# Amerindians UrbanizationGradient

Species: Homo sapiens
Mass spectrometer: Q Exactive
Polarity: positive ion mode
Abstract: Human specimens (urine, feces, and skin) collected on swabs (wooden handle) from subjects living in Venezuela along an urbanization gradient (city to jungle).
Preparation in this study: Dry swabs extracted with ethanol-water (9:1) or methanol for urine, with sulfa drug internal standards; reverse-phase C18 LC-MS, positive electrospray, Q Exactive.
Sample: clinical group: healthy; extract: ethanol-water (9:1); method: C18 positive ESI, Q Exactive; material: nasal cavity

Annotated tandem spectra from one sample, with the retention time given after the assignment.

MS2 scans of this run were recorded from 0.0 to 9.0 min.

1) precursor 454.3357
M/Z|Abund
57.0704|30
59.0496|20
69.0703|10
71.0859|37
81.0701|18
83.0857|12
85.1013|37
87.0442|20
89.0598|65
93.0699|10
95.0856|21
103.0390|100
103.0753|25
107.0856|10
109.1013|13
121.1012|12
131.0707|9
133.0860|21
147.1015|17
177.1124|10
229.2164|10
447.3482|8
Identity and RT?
Likely formula C22H44O8 ([M+NH4]+, ion C22H48NO8+). Class: Carboxylic acids and derivatives. It comes off at 5.2 min.
Possible structures for C22H44O8 [M+NH4]+ (probability): CCCCCCCCCCOCCOCCOCCOCCOCCOCC(=O)O 24%; not listed 76%
Annotated peaks: 57.0704 C4H9+; 59.0496 C3H7O+; 69.0703 C5H9+; 71.0859 C5H11+; 81.0701 C6H9+; 83.0857 C6H11+; 85.1013 C6H13+; 87.0442 C4H7O2+; 89.0598 C4H9O2+; 93.0699 C7H9+; 95.0856 C7H11+; 103.0390 C4H7O3+; 103.0753 C5H11O2+; 107.0856 C8H11+; 109.1013 C8H13+; 131.0707 C6H11O3+; 147.1015 C7H15O3+; 177.1124 C8H17O4+; 229.2164 C14H29O2+

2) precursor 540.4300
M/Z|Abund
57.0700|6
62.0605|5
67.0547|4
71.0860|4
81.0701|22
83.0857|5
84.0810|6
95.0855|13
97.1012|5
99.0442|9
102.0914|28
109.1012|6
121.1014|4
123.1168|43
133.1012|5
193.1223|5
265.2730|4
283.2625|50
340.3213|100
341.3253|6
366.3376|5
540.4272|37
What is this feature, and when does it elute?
Likely formula C31H57NO6 ([M+H]+, ion C31H58NO6+). Class: Fatty Acyls. It comes off at 5.8 min.
Possible structures for C31H57NO6 [M+H]+ (probability): CCCCCCCCCCCCCCCC(=O)OCCN1C(C)(C)CC(OC(=O)CCC(=O)O)CC1(C)C (in silico) 23%; not listed 77%
Annotated peaks: 57.0700 C4H9+; 62.0605 C2H8NO+; 67.0547 C5H7+; 71.0860 C5H11+; 81.0701 C6H9+; 83.0857 C6H11+; 84.0810 C5H10N+; 95.0855 C7H11+; 97.1012 C7H13+; 99.0442 C5H7O2+; 102.0914 C5H12NO+; 109.1012 C8H13+; 123.1168 C9H15+; 193.1223 C12H17O2+; 283.2625 C18H35O2+; 340.3213 C21H42NO2+; 366.3376 C23H44NO2+; 540.4272 C31H58NO6+ precursor

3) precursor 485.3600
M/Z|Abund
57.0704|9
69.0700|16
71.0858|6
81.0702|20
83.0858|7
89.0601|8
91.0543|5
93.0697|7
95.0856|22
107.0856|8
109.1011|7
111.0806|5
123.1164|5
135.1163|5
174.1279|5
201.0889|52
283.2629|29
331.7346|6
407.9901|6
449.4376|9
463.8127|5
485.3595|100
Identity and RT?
Likely formula C29H50O4 ([M+Na]+, ion C29H50NaO4+). Another ion of the same compound would help confirm this. It comes off at 6.4 min.
Annotated peaks: 57.0704 C4H9+; 69.0700 C5H9+; 71.0858 C5H11+; 81.0702 C6H9+; 83.0858 C6H11+; 91.0543 C7H7+; 93.0697 C7H9+; 95.0856 C7H11+; 107.0856 C8H11+; 109.1011 C8H13+; 111.0806 C7H11O+; 123.1164 C9H15+; 135.1163 C10H15+; 201.0889 C11H14NaO2+; 283.2629 C18H35O2+; 485.3595 C29H50NaO4+ precursor

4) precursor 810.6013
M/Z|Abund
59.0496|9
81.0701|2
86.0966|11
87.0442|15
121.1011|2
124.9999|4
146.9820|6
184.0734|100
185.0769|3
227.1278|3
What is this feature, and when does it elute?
Likely formula C46H84NO8P ([M+H]+, ion C46H85NO8P+). Class: Glycerophospholipids. It comes off at 7.0 min.
Annotated peaks: 59.0496 C3H7O+; 86.0966 C5H12N+; 87.0442 C4H7O2+; 124.9999 C2H6O4P+; 184.0734 C5H15NO4P+

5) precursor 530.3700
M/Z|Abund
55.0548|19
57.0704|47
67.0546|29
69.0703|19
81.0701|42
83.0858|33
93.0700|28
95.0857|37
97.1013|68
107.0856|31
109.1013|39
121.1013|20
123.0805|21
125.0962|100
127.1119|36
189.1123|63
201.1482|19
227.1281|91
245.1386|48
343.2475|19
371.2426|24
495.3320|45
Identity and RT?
The ion is C28H52NO8+. Another ion of the same compound would help confirm this. It comes off at 5.3 min.
Annotated peaks: 55.0548 C4H7+; 57.0704 C4H9+; 67.0546 C5H7+; 69.0703 C5H9+; 81.0701 C6H9+; 83.0858 C6H11+; 93.0700 C7H9+; 95.0857 C7H11+; 97.1013 C7H13+; 107.0856 C8H11+; 109.1013 C8H13+; 127.1119 C8H15O+; 189.1123 C9H17O4+; 201.1482 C11H21O3+; 227.1281 C12H19O4+; 245.1386 C12H21O5+; 343.2475 C19H35O5+; 371.2426 C20H35O6+; 495.3320 C28H47O7+
